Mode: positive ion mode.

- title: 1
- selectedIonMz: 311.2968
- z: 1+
[81.0697,0.06] "C6H9+"
[83.0855,0.13] "C6H11+"
[85.1017,0.05] "C6H13+"
[95.0844,0.11]
[97.0653,0.08] "C6H9O+"
[97.1012,0.16] "C7H13+"
[107.0872,0.04] "C8H11+"
[109.1019,0.07] "C8H13+"
[111.0802,0.07] "C7H11O+"
[111.1173,0.09] "C8H15+"
[121.1024,0.12] "C9H13+"
[123.1177,0.07] "C9H15+"
[125.0961,0.08] "C8H13O+"
[125.1329,0.04] "C9H17+"
[133.1018,0.05]
[135.1188,0.17] "C10H15+"
[139.1128,0.09] "C9H15O+"
[149.1350,0.11]
[151.1500,0.04] "C11H19+"
[163.1491,0.09] "C12H19+"
[165.1661,0.05]
[177.1681,0.07]
[179.1809,0.04]
[181.1594,0.04] "C12H21O+"
[191.1826,0.05]
[221.2317,0.04]
[245.2290,0.20]
[246.2317,0.05]
[247.2450,0.40] "C18H31+"
[248.2498,0.07]
[263.2402,0.16]
[264.2400,0.06]
[265.2542,0.68] "C18H33O+"
[266.2598,0.13]
[309.2812,0.15]
[311.2970,1.00] "C20H39O2+ precursor"
Interpretation: Tentative: FA 18:1 ethyl ester (C20H38O2, [M+H]+). The chain is known only by its carbons and double bonds. (fatty acid ester). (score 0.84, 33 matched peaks). It comes off at 1.0 min.

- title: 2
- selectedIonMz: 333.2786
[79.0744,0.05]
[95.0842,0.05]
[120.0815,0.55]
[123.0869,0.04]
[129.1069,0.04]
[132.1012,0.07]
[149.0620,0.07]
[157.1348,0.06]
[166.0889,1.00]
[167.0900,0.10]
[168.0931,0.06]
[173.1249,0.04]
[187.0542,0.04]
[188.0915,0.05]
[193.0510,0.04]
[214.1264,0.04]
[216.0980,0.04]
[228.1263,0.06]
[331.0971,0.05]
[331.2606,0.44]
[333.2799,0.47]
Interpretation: Unknown. It comes off at 0.7 min.

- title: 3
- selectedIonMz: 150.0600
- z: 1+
[102.0561,0.08] "C4H8NO2+"
[104.0534,0.46] "C4H10NS+"
[132.0653,0.02]
[133.0331,0.39] "C5H9O2S+"
[134.0347,0.02]
[150.0600,1.00] "C5H12NO2S+ precursor"
Interpretation: Best structure, with high confidence: Methionine, CSCCC(N)C(=O)O (C5H11NO2S, [M+H]+). Likely class: Carboxylic acids and derivatives. It comes off at 0.4 min.
Possible structures for C5H11NO2S [M+H]+ (probability): Methionine, CSCCC(N)C(=O)O: 0.91; something else: 0.09

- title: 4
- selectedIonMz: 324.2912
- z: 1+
[81.0704,0.21] "C6H9+"
[83.0856,0.18] "C6H11+"
[95.0854,0.19] "C7H11+"
[97.0657,0.08] "C6H9O+"
[97.1013,0.16] "C7H13+"
[107.0854,0.14] "C8H11+"
[109.1015,0.21] "C8H13+"
[119.0872,0.14] "C9H11+"
[121.1015,0.18] "C9H13+"
[123.1171,0.14] "C9H15+"
[133.1026,0.21] "C10H13+"
[135.1185,0.12] "C10H15+"
[137.0941,0.10]
[147.1176,0.07] "C11H15+"
[149.1343,0.10] "C11H17+"
[151.1121,0.06] "C10H15O+"
[153.1315,0.09]
[157.1230,0.09] "C9H17O2+"
[161.1332,0.14] "C12H17+"
[163.1498,0.07] "C12H19+"
[165.1666,0.11]
[167.1474,0.09]
[171.1390,0.11] "C10H19O2+"
[179.1483,0.11]
[179.1815,0.15] "C13H23+"
[217.1998,0.10]
[221.2260,0.12] "C16H29+"
[225.1858,0.06] "C14H25O2+"
[245.2289,0.79] "C18H29+"
[246.2312,0.08]
[257.2515,0.07]
[263.2388,1.00] "C18H31O+"
[264.2429,0.15]
[285.2776,0.14] "C18H37O2+"
[309.2790,0.44]
[310.1354,0.10]
Interpretation: Precursor ion composition C20H38NO2+; no structure assigned. It comes off at 0.9 min.

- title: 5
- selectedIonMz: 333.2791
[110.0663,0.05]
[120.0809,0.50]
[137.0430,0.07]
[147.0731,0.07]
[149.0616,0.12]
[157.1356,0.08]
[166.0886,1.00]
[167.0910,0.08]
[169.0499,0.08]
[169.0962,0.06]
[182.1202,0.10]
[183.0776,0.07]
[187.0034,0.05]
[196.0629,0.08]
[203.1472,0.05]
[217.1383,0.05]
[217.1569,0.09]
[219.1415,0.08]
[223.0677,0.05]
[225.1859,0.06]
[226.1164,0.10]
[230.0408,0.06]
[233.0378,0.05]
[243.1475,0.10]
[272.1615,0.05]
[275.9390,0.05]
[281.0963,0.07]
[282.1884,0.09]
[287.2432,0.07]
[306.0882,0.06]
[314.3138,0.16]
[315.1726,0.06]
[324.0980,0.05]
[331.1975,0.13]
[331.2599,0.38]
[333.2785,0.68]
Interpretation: No confident match or formula. It comes off at 0.8 min.

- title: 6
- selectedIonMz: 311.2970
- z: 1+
[81.0695,0.10] "C6H9+"
[83.0855,0.11] "C6H11+"
[93.0697,0.05] "C7H9+"
[95.0856,0.09] "C7H11+"
[97.0649,0.10] "C6H9O+"
[97.1008,0.14] "C7H13+"
[107.0872,0.06] "C8H11+"
[109.1011,0.08] "C8H13+"
[111.0807,0.03] "C7H11O+"
[111.1178,0.14] "C8H15+"
[121.1015,0.11] "C9H13+"
[123.1169,0.07] "C9H15+"
[125.1305,0.06]
[135.1178,0.11] "C10H15+"
[137.1344,0.04] "C10H17+"
[139.1145,0.05]
[143.1080,0.05] "C8H15O2+"
[149.1344,0.11] "C11H17+"
[153.1284,0.06] "C10H17O+"
[157.1229,0.05]
[163.1505,0.08]
[165.1302,0.03]
[165.1670,0.04]
[167.1449,0.04] "C11H19O+"
[177.1653,0.04]
[199.1720,0.05]
[227.2009,0.05]
[245.2296,0.13]
[246.2348,0.04]
[247.2450,0.39] "C18H31+"
[248.2485,0.13]
[263.2397,0.22]
[265.2546,0.63] "C18H33O+"
[266.2591,0.11]
[309.2809,0.13]
[311.2967,1.00] "C20H39O2+ precursor"
Interpretation: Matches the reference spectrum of FA 18:1 ethyl ester: C20H38O2, ion [M+H]+. Compound class: fatty acid ester. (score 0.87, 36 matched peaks). It comes off at 1.0 min.

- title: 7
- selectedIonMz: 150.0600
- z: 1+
[87.0269,0.02] "C4H7S+"
[102.0546,0.07] "C4H8NO2+"
[104.0533,0.42] "C4H10NS+"
[133.0329,0.35] "C5H9O2S+"
[150.0600,1.00] "C5H12NO2S+ precursor"
Interpretation: Best structure, with high confidence: Methionine, CSCCC(N)C(=O)O (C5H11NO2S, [M+H]+). Likely class: Carboxylic acids and derivatives. It comes off at 0.4 min.
Possible structures for C5H11NO2S [M+H]+ (probability): Methionine, CSCCC(N)C(=O)O: 0.91; something else: 0.09

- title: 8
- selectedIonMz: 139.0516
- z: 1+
[95.0440,0.01]
[111.0322,0.02]
[120.0371,0.01]
[121.0412,0.24] "C6H5N2O+"
[137.0489,0.02]
[139.0520,1.00]
Interpretation: Ion C6H7N2O2+, likely [M+H]+ of C6H6N2O2; structure open. It comes off at 0.5 min.
Possible structures for C6H6N2O2 [M+H]+ (probability): Urocanic acid, O=C(O)C=Cc1cnc[nH]1: 0.48; 2-aminonicotinic acid, Nc1ncccc1C(=O)O: 0.05; 4-aminonicotinic acid, Nc1ccncc1C(=O)O: 0.03; something else: 0.44

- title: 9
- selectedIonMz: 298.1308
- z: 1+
[120.0832,0.11]
[130.0655,0.07] "C9H8N+"
[131.0579,0.10]
[132.0818,0.12] "C9H10N+"
[144.0802,0.05] "C10H10N+"
[156.0815,0.06] "C11H10N+"
[174.0939,0.06]
[198.0901,0.04]
[216.1041,0.07] "C13H14NO2+"
[234.1159,0.48]
[235.1137,0.05]
[252.1282,0.06]
[262.1080,0.26] "C14H16NO4+"
[263.1144,0.09]
[280.1209,1.00] "C14H18NO5+"
[281.1207,0.18]
[298.1306,0.24] "C14H20NO6+ precursor"
Interpretation: Ion C14H20NO6+, likely [M+H]+ of C14H19NO6; structure open. Likely class: Carboxylic acids and derivatives. It comes off at 1.5 min.
Possible structures for C14H19NO6 [M+H]+ (probability): O=C(O)C(Cc1ccccc1)NCC1(O)OCC(O)C1O: 0.24; O=C(O)C(Cc1ccccc1)NCC(=O)C(O)C(O)CO: 0.19; something else: 0.57

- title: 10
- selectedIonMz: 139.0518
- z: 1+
[93.0420,0.01]
[95.0579,0.01]
[121.0407,0.21] "C6H5N2O+"
[122.0411,0.01]
[123.0556,0.01]
[137.0442,0.01]
[139.0516,1.00]
Interpretation: Ion C6H7N2O2+, likely [M+H]+ of C6H6N2O2; structure open. It comes off at 0.4 min.
Possible structures for C6H6N2O2 [M+H]+ (probability): Urocanic acid, O=C(O)C=Cc1cnc[nH]1: 0.48; 2-aminonicotinic acid, Nc1ncccc1C(=O)O: 0.05; 4-aminonicotinic acid, Nc1ccncc1C(=O)O: 0.03; something else: 0.44

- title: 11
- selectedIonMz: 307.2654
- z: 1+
[79.0560,0.07] "C6H7+"
[81.0714,0.14] "C6H9+"
[82.0730,0.07]
[83.0847,0.11] "C6H11+"
[93.0688,0.09]
[95.0861,0.22] "C7H11+"
[97.0643,0.11] "C6H9O+"
[97.1010,0.26] "C7H13+"
[109.1024,0.17] "C8H13+"
[111.1188,0.18] "C8H15+"
[120.0774,0.06]
[121.1028,0.10] "C9H13+"
[123.1176,0.16] "C9H15+"
[133.1032,0.09] "C10H13+"
[139.1166,0.07]
[147.1176,0.08] "C11H15+"
[149.1335,0.13] "C11H17+"
[150.0613,0.09]
[153.1300,0.08]
[157.1281,0.08]
[161.0937,0.06]
[161.1331,0.12] "C12H17+"
[163.1525,0.15]
[166.0915,0.10]
[179.1441,0.11] "C12H19O+"
[179.1810,0.20] "C13H23+"
[199.1688,0.06] "C12H23O2+"
[217.1958,0.07] "C16H25+"
[219.2125,0.13] "C16H27+"
[221.2287,0.08] "C16H29+"
[235.2448,0.06] "C17H31+"
[245.2266,0.53] "C18H29+"
[246.2306,0.16]
[263.2397,1.00] "C18H31O+"
[264.2394,0.07]
[290.1271,0.07]
Interpretation: Ion formula C20H35O2+; adduct and structure open. Likely class: Fatty Acyls. It comes off at 0.9 min.

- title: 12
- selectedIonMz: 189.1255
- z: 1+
[84.0817,0.04] "C5H10N+"
[85.0651,0.04] "C5H9O+"
[86.0971,0.43] "C5H12N+"
[87.1001,0.04]
[110.0636,0.04]
[118.0874,0.04] "C5H12NO2+"
[126.0312,0.04]
[126.0557,0.04] "C6H8NO2+"
[129.1400,0.04]
[132.1030,0.64] "C6H14NO2+"
[143.1196,0.75] "C7H15N2O+"
[147.0018,0.05]
[147.1157,0.10]
[148.0968,0.04] "C6H14NO3+"
[159.1121,0.04] "C7H15N2O2+"
[161.0110,0.04]
[162.0121,0.05]
[167.0223,0.03]
[167.0656,0.03]
[171.1187,0.15]
[172.1139,0.03]
[173.0096,0.05]
[173.0806,0.08]
[174.1384,0.03]
[185.0363,0.03]
[189.1255,1.00] "C8H17N2O3+ precursor"
Interpretation: Ion C8H17N2O3+, likely [M+H]+ of C8H16N2O3; structure open. Likely class: Carboxylic acids and derivatives. It comes off at 1.2 min.
Possible structures for C8H16N2O3 [M+H]+ (probability): Gly-Ile, CCC(C)C(NC(=O)CN)C(=O)O: 0.17; something else: 0.83

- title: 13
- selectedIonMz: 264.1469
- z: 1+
[86.0974,0.04] "C5H12N+"
[131.0602,0.10]
[182.1194,0.04] "C10H16NO2+"
[200.1301,0.56] "C10H18NO3+"
[201.1319,0.08]
[218.1390,0.18] "C10H20NO4+"
[228.1248,0.39] "C11H18NO4+"
[246.1351,1.00] "C11H20NO5+"
[247.1371,0.15]
[264.1471,0.33] "C11H22NO6+ precursor"
Interpretation: Ion C11H22NO6+, likely [M+H]+ of C11H21NO6; structure open. Likely class: Carboxylic acids and derivatives. It comes off at 1.0 min.
Possible structures for C11H21NO6 [M+H]+ (probability): CC(C)CC(NCC(=O)C(O)C(O)CO)C(=O)O: 0.19; CC(C)CC(NCC1(O)OCC(O)C1O)C(=O)O (in silico): 0.11; CCC(C)C(NCC(=O)C(O)C(O)CO)C(=O)O: 0.04; something else: 0.66

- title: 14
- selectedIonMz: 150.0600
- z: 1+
[102.0549,0.05] "C4H8NO2+"
[104.0530,0.46] "C4H10NS+"
[133.0331,0.41] "C5H9O2S+"
[150.0598,1.00] "C5H12NO2S+ precursor"
Interpretation: Best structure, with high confidence: Methionine, CSCCC(N)C(=O)O (C5H11NO2S, [M+H]+). Likely class: Carboxylic acids and derivatives. It comes off at 0.4 min.
Possible structures for C5H11NO2S [M+H]+ (probability): Methionine, CSCCC(N)C(=O)O: 0.91; something else: 0.09

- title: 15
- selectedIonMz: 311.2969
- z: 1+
[81.0693,0.08] "C6H9+"
[83.0848,0.19] "C6H11+"
[85.1006,0.09] "C6H13+"
[95.0865,0.10] "C7H11+"
[97.1026,0.13] "C7H13+"
[107.0845,0.08] "C8H11+"
[109.1021,0.09] "C8H13+"
[111.0792,0.07]
[111.1189,0.08]
[121.1030,0.12] "C9H13+"
[123.1167,0.08] "C9H15+"
[125.0981,0.07]
[132.1036,0.39]
[135.1183,0.20] "C10H15+"
[149.1348,0.16]
[151.1501,0.10] "C11H19+"
[163.1500,0.11] "C12H19+"
[165.0562,0.07]
[165.1662,0.07]
[175.0038,0.17]
[177.1653,0.08]
[182.0822,0.21]
[191.1842,0.07]
[213.1859,0.06] "C13H25O2+"
[227.2035,0.09] "C14H27O2+"
[245.2270,0.16] "C18H29+"
[246.2316,0.07]
[247.2424,0.49] "C18H31+"
[248.2480,0.11]
[263.2411,0.23]
[265.2552,0.67] "C18H33O+"
[266.2579,0.12]
[276.0932,0.06]
[294.1006,0.14]
[309.2787,0.12]
[311.2962,1.00] "C20H39O2+ precursor"
Interpretation: Ion formula C20H39O2+; adduct and structure open. Possibly formed in the source. It comes off at 0.5 min.

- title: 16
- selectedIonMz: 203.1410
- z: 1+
[81.9309,0.05]
[84.0425,0.06]
[86.0492,0.04]
[86.0963,0.34] "C5H12N+"
[96.0433,0.04]
[102.0584,0.05]
[115.0524,0.04]
[116.0165,0.05]
[120.0696,0.08]
[126.0555,0.07] "C6H8NO2+"
[132.1035,0.56] "C6H14NO2+"
[138.0684,0.06]
[138.0953,0.06]
[143.1225,0.05]
[144.0666,0.10] "C6H10NO3+"
[149.0232,0.04]
[155.0859,0.05]
[157.1331,0.21] "C8H17N2O+"
[158.9742,0.04]
[159.9715,0.03]
[162.9803,0.04]
[166.0918,0.06]
[166.1275,0.04]
[168.0685,0.03]
[175.1436,0.05] "C8H19N2O2+"
[175.9929,0.04]
[177.0830,0.03]
[177.9563,0.04]
[177.9930,0.04]
[184.0952,0.04]
[186.0791,0.14]
[186.1108,0.04]
[193.1310,0.03]
[194.1024,0.05]
[203.1413,1.00] "C9H19N2O3+ precursor"
Interpretation: Ion C9H19N2O3+, likely [M+H]+ of C9H18N2O3; structure open. Likely class: Carboxylic acids and derivatives. It comes off at 1.3 min.
Possible structures for C9H18N2O3 [M+H]+ (probability): Ala-Leu, CC(C)CC(NC(=O)C(C)N)C(=O)O: 0.36; Ala-Ile, CCC(C)C(NC(=O)C(C)N)C(=O)O: 0.15; something else: 0.49

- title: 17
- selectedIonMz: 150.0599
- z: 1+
[102.0556,0.11] "C4H8NO2+"
[104.0530,0.49] "C4H10NS+"
[105.0556,0.02]
[133.0329,0.43] "C5H9O2S+"
[135.0302,0.03]
[150.0600,1.00] "C5H12NO2S+ precursor"
Interpretation: Best structure, with high confidence: Methionine, CSCCC(N)C(=O)O (C5H11NO2S, [M+H]+). Likely class: Carboxylic acids and derivatives. It comes off at 0.3 min.
Possible structures for C5H11NO2S [M+H]+ (probability): Methionine, CSCCC(N)C(=O)O: 0.91; something else: 0.09

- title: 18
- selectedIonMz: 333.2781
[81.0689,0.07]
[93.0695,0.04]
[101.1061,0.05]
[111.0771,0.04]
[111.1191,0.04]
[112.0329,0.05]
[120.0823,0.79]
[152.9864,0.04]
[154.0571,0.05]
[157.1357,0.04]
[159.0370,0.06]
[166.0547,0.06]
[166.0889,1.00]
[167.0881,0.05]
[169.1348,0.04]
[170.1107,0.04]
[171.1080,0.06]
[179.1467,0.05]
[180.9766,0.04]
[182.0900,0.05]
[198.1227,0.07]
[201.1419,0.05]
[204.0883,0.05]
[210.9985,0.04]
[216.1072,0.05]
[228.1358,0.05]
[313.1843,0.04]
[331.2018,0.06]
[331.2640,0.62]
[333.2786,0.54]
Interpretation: Unassigned. It comes off at 0.8 min.

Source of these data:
Organism or sample type: Mus musculus
Instrument: maXis
Preparation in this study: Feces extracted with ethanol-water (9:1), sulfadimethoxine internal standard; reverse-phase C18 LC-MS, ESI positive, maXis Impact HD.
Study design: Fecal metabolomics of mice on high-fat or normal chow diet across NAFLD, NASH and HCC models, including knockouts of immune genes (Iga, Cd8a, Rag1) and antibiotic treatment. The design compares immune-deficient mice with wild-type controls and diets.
Time: 11 months
Genotype: Cd8a knockout
Antibiotics: none
Health: NASH, HCC, CD8KO
Treatment: high-fat diet
Method: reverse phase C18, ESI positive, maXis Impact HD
Strain: C57Bl/6
Material: feces
Extract: ethanol-water (9:1)
Dataset: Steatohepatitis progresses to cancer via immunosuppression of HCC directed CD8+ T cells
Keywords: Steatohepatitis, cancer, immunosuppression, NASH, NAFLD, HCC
